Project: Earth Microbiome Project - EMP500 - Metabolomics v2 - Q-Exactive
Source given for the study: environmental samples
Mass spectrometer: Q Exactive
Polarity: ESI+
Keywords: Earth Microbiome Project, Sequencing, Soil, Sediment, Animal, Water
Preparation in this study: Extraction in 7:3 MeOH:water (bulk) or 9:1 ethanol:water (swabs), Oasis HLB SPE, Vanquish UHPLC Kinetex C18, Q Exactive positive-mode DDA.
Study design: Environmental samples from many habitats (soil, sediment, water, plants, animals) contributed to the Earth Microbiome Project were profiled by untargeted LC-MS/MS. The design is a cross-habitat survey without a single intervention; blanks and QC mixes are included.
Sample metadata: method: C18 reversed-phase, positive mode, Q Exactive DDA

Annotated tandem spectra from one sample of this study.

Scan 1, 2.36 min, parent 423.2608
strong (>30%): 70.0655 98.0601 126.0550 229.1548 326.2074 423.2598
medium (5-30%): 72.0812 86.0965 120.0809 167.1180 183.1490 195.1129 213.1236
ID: Likely formula C21H34N4O5 ([M+H]+, ion C21H35N4O5+). Class: Polypeptides. (p = 0.99).
Possible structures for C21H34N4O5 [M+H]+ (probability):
- CC(C)CC(NC(=O)C1CCCN1C(=O)C1CCCN1C(=O)C1CCCN1)C(=O)O (in silico): 0.09
- CCC(C)C(NC(=O)C1CCCN1C(=O)C1CCCN1C(=O)C1CCCN1)C(=O)O (in silico): 0.09
- other: 0.82
Annotated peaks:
- 423.2598 precursor
- 326.2074 C16H28N3O4+ (C5H7NO lost)
- 229.1548 C11H21N2O3+
- 213.1236 C10H17N2O3+
- 195.1129 C10H15N2O2+
- 183.1490 C10H19N2O+
- 167.1180 C9H15N2O+
- 126.0550 C6H8NO2+
- 120.0809 C8H10N+
- 98.0601 C5H8NO+
- 86.0965 C5H12N+
- 72.0812 C4H10N+
- 70.0655 C4H8N+

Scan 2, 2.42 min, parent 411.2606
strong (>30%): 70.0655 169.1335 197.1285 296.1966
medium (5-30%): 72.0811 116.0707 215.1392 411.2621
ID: Likely formula C20H34N4O5 ([M+H]+, ion C20H35N4O5+). Class: Polypeptides. (p = 1.00).
Possible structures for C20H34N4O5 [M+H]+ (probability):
- CC(C)C(N)C(=O)N1CCCC1C(=O)NC(C(=O)N1CCCC1C(=O)O)C(C)C (in silico): 0.21
- Pro-Val-Val-Pro, CC(C)C(NC(=O)C1CCCN1)C(=O)NC(C(=O)N1CCCC1C(=O)O)C(C)C: 0.04
- other: 0.75
Annotated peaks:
- 411.2621 precursor
- 296.1966 C15H26N3O3+
- 215.1392 C10H19N2O3+
- 197.1285 C10H17N2O2+
- 169.1335 C9H17N2O+
- 116.0707 C5H10NO2+
- 72.0811 C4H10N+
- 70.0655 C4H8N+

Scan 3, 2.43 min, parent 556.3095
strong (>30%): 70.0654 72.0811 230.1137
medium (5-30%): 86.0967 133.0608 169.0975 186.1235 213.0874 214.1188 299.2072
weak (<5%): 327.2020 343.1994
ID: Likely formula C24H41N7O8 ([M+H]+, ion C24H42N7O8+). Class: Polypeptides. (p = 0.98).
Annotated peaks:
- 299.2072 C14H27N4O3+
- 230.1137 C9H16N3O4+
- 214.1188 C9H16N3O3+
- 186.1235 C8H16N3O2+
- 169.0975 C8H13N2O2+
- 133.0608 C4H9N2O3+
- 86.0967 C5H12N+
- 72.0811 C4H10N+
- 70.0654 C4H8N+

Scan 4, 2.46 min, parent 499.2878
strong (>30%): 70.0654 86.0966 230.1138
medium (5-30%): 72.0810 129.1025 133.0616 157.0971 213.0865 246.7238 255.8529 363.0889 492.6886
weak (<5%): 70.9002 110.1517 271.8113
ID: Likely formula C22H38N6O7 ([M+H]+, ion C22H39N6O7+). (p = 0.98).
Annotated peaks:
- 230.1138 C9H16N3O4+
- 213.0865 C9H13N2O4+
- 157.0971 C7H13N2O2+
- 133.0616 C4H9N2O3+
- 129.1025 C6H13N2O+
- 86.0966 C5H12N+
- 72.0810 C4H10N+
- 70.0654 C4H8N+

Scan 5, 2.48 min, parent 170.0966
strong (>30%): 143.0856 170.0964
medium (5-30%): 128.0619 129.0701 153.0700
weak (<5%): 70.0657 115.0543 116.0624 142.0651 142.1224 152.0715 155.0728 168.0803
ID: The ion is C12H12N+. (p = 1.00).
Annotated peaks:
- 170.0964 precursor
- 153.0700 C12H9+ (NH3 lost)
- 143.0856 C11H11+ (HCN lost)
- 142.0651 C10H8N+ (C2H4 lost)
- 129.0701 C10H9+ (C2H3N lost)
- 128.0619 C10H8+•
- 115.0543 C9H7+ (C3H5N lost)
- 70.0657 C4H8N+

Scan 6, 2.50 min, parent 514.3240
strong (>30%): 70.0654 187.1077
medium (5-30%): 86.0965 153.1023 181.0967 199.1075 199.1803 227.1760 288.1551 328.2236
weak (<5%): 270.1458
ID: Likely formula C24H43N5O7 ([M+H]+, ion C24H44N5O7+). Class: Polypeptides. (p = 0.97).
Annotated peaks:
- 328.2236 C16H30N3O4+
- 288.1551 C12H22N3O5+
- 227.1760 C12H23N2O2+
- 199.1803 C11H23N2O+
- 199.1075 C9H15N2O3+
- 187.1077 C8H15N2O3+
- 181.0967 C9H13N2O2+
- 153.1023 C8H13N2O+
- 86.0965 C5H12N+
- 70.0654 C4H8N+

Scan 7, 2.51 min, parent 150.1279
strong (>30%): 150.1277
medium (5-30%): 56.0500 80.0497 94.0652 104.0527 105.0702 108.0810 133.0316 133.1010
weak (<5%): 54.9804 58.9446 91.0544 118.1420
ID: The ion is C10H16N+. (p = 0.93).
Annotated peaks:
- 150.1277 precursor
- 133.1010 C10H13+ (NH3 lost)
- 108.0810 C7H10N+ (C3H6 lost)
- 105.0702 C8H9+ (C2H7N lost)
- 94.0652 C6H8N+ (C4H8 lost)
- 91.0544 C7H7+ (C3H9N lost)
- 80.0497 C5H6N+ (C5H10 lost)
- 56.0500 C3H6N+ (C7H10 lost)

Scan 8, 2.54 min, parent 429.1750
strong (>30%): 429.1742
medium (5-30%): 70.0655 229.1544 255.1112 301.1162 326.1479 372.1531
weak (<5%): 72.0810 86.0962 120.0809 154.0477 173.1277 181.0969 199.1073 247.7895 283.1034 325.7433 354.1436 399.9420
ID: Likely formula C19H26N4O6 ([M+Na]+, ion C19H26N4NaO6+). Class: Polypeptides. (p = 0.95).
Possible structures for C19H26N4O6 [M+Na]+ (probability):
- CC(=O)NC(C)C(=O)NC(Cc1ccccc1)C(=O)NC(C)C(=O)NCC(=O)O (in silico): 0.16
- other: 0.84
Annotated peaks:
- 429.1742 precursor
- 372.1531 C17H23N3NaO5+ (C2H3NO lost)
- 326.1479 C16H21N3NaO3+
- 301.1162 C14H18N2NaO4+
- 283.1034 C11H15N4O5+
- 255.1112 C13H16N2NaO2+
- 229.1544 C11H21N2O3+
- 199.1073 C9H15N2O3+
- 181.0969 C9H13N2O2+
- 173.1277 C8H17N2O2+
- 154.0477 C5H9NNaO3+
- 120.0809 C8H10N+
- 86.0962 C5H12N+
- 72.0810 C4H10N+
- 70.0655 C4H8N+

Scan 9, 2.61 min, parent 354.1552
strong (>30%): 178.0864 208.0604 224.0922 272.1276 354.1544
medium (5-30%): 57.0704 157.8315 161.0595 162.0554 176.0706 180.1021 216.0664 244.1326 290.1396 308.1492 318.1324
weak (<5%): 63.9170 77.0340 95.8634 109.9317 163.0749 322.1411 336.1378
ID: Likely formula C17H23NO7 ([M+H]+, ion C17H24NO7+). (p = 0.93).
Annotated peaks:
- 354.1544 precursor
- 308.1492 C16H22NO5+ (CH2O2 lost)
- 290.1396 C16H20NO4+ (CH2O2 + H2O lost)
- 272.1276 C16H18NO3+ (CH6O4 lost)
- 244.1326 C15H18NO2+
- 224.0922 C11H14NO4+
- 208.0604 C10H10NO4+
- 180.1021 C10H14NO2+
- 178.0864 C10H12NO2+
- 176.0706 C10H10NO2+
- 163.0749 C10H11O2+
- 162.0554 C9H8NO2+
- 161.0595 C10H9O2+
- 57.0704 C4H9+

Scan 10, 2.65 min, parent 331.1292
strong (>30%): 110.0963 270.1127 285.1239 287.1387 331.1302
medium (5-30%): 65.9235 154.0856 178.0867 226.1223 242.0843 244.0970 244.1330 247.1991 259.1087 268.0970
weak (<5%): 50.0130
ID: Level 4: C17H18N2O5 | [M+H]+.
Annotated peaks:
- 331.1302 precursor
- 287.1387 C16H19N2O3+ (CO2 lost)
- 285.1239 C16H17N2O3+ (CH2O2 lost)
- 270.1127 C16H16NO3+ (CH3NO2 lost)
- 268.0970 C16H14NO3+ (CH5NO2 lost)
- 259.1087 C14H15N2O3+ (C3H4O2 lost)
- 244.1330 C15H18NO2+ (C2HNO3 lost)
- 244.0970 C14H14NO3+ (C3H5NO2 lost)
- 242.0843 C17H10N2+•
- 226.1223 C15H16NO+
- 178.0867 C10H12NO2+
- 154.0856 C8H12NO2+
- 110.0963 C7H12N+

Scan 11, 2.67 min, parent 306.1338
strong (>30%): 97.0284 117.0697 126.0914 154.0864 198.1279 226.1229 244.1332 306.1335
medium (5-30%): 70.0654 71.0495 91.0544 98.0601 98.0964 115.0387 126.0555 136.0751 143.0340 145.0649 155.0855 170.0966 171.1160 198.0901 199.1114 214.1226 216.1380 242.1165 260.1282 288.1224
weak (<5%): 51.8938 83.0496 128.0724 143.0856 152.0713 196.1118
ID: The ion is C16H20NO5+. (p = 0.99).
Annotated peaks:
- 306.1335 precursor
- 288.1224 C16H18NO4+ (H2O lost)
- 260.1282 C15H18NO3+ (CH2O2 lost)
- 244.1332 C15H18NO2+ (CH2O3 lost)
- 226.1229 C15H16NO+ (CH4O4 lost)
- 216.1380 C14H18NO+ (C2H2O4 lost)
- 214.1226 C14H16NO+ (C2H4O4 lost)
- 199.1114 C14H15O+
- 198.1279 C14H16N+
- 196.1118 C14H14N+
- 171.1160 C13H15+
- 170.0966 C12H12N+
- 155.0855 C12H11+
- 154.0864 C8H12NO2+
- 152.0713 C8H10NO2+
- 145.0649 C10H9O+
- 143.0856 C11H11+
- 143.0340 C6H7O4+
- 136.0751 C8H10NO+
- 126.0914 C7H12NO+
- 126.0555 C6H8NO2+
- 117.0697 C9H9+
- 115.0387 C5H7O3+
- 98.0964 C6H12N+
- 98.0601 C5H8NO+
- 97.0284 C5H5O2+
- 91.0544 C7H7+
- 83.0496 C5H7O+
- 71.0495 C4H7O+
- 70.0654 C4H8N+

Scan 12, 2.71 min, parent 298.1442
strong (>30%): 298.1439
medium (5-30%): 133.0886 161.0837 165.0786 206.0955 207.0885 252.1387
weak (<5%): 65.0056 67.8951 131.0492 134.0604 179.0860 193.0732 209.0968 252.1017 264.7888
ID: Best ion formula, uncertain: C18H20NO3+. (p = 0.76).
Annotated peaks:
- 298.1439 precursor
- 252.1387 C17H18NO+ (CH2O2 lost)
- 252.1017 C16H14NO2+ (C2H6O lost)
- 209.0968 C15H13O+ (C3H7NO2 lost)
- 207.0885 C11H13NO3+•
- 206.0955 C15H12N+ (C3H8O3 lost)
- 193.0732 C10H11NO3+•
- 179.0860 C14H11+
- 165.0786 C9H11NO2+•
- 161.0837 C10H11NO+•
- 134.0604 C8H8NO+
- 131.0492 C9H7O+

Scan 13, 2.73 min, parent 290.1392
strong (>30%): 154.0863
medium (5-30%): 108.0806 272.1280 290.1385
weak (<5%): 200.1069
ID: Best ion formula, uncertain: C16H20NO4+. (p = 0.84).
Annotated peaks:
- 290.1385 precursor
- 272.1280 C16H18NO3+ (H2O lost)
- 200.1069 C13H14NO+ (C3H6O3 lost)
- 154.0863 C8H12NO2+
- 108.0806 C7H10N+

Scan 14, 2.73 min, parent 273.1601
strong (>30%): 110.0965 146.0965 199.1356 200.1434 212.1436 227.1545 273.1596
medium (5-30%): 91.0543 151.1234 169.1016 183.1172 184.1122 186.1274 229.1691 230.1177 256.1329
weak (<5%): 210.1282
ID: Likely formula C16H20N2O2 ([M+H]+, ion C16H21N2O2+). (p = 0.91).
Annotated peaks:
- 273.1596 precursor
- 256.1329 C16H18NO2+ (NH3 lost)
- 230.1177 C14H16NO2+ (C2H5N lost)
- 229.1691 C15H21N2+ (CO2 lost)
- 227.1545 C15H19N2+ (CH2O2 lost)
- 212.1436 C15H18N+ (CH3NO2 lost)
- 210.1282 C15H16N+ (CH5NO2 lost)
- 200.1434 C14H18N+ (C2H3NO2 lost)
- 199.1356 C14H17N+•
- 186.1274 C13H16N+ (C3H5NO2 lost)
- 184.1122 C13H14N+ (C3H7NO2 lost)
- 183.1172 C14H15+ (C2H6N2O2 lost)
- 169.1016 C13H13+
- 151.1234 C9H15N2+
- 146.0965 C10H12N+
- 110.0965 C7H12N+
- 91.0543 C7H7+

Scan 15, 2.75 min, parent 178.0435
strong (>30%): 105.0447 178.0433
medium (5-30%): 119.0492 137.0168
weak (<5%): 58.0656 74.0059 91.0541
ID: Likely formula C8H7N3S ([M+H]+, ion C8H8N3S+). (p = 0.82).
Possible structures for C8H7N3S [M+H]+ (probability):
- 3-methyl-5-pyridin-4-yl-1,2,4-thiadiazole, Cc1nsc(-c2ccncc2)n1: 0.38
- 3-methyl-5-pyridin-2-yl-1,2,4-thiadiazole, Cc1nsc(-c2ccccn2)n1: 0.11
- other: 0.51
Annotated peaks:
- 178.0433 precursor
- 137.0168 C6H5N2S+ (C2H3N lost)
- 105.0447 C6H5N2+ (C2H3NS lost)
- 91.0541 C7H7+ (CHN3S lost)
- 74.0059 C2H4NS+

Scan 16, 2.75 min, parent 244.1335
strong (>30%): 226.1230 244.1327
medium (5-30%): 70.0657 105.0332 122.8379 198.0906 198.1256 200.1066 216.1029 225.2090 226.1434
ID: The ion is C15H18NO2+. (p = 0.96).
Possible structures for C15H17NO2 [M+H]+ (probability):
- Sterostrein Q, CC1(C)C=C2C(=O)c3cnccc3C(C)(O)C2C1: 0.24
- Sterostrein O, CC1(C)CC2=C(C1)C(C)(O)c1ccncc1C2=O: 0.06
- other: 0.70
Annotated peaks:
- 244.1327 precursor
- 226.1230 C15H16NO+ (H2O lost)
- 200.1066 C13H14NO+ (C2H4O lost)
- 198.0906 C13H12NO+ (C2H6O lost)
- 105.0332 C7H5O+
- 70.0657 C4H8N+

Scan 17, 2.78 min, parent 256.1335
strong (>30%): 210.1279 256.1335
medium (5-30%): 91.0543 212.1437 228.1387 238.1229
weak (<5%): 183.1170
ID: The ion is C16H18NO2+. (p = 0.97) Possibly an in-source product of 14.
Annotated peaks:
- 256.1335 precursor
- 238.1229 C16H16NO+ (H2O lost)
- 228.1387 C15H18NO+ (CO lost)
- 212.1437 C15H18N+ (CO2 lost)
- 210.1279 C15H16N+ (CH2O2 lost)
- 183.1170 C14H15+ (C2H3NO2 lost)
- 91.0543 C7H7+

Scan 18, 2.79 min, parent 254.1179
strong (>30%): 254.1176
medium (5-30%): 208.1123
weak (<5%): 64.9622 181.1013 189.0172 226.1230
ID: The ion is C16H16NO2+. (p = 0.94).
Possible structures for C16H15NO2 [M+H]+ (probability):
- 5,6-diphenylmorpholin-2-one, O=C1CNC(c2ccccc2)C(c2ccccc2)O1: 0.22
- other: 0.78
Annotated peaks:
- 254.1176 precursor
- 226.1230 C15H16NO+ (CO lost)
- 208.1123 C15H14N+ (CH2O2 lost)
- 181.1013 C14H13+ (C2H3NO2 lost)
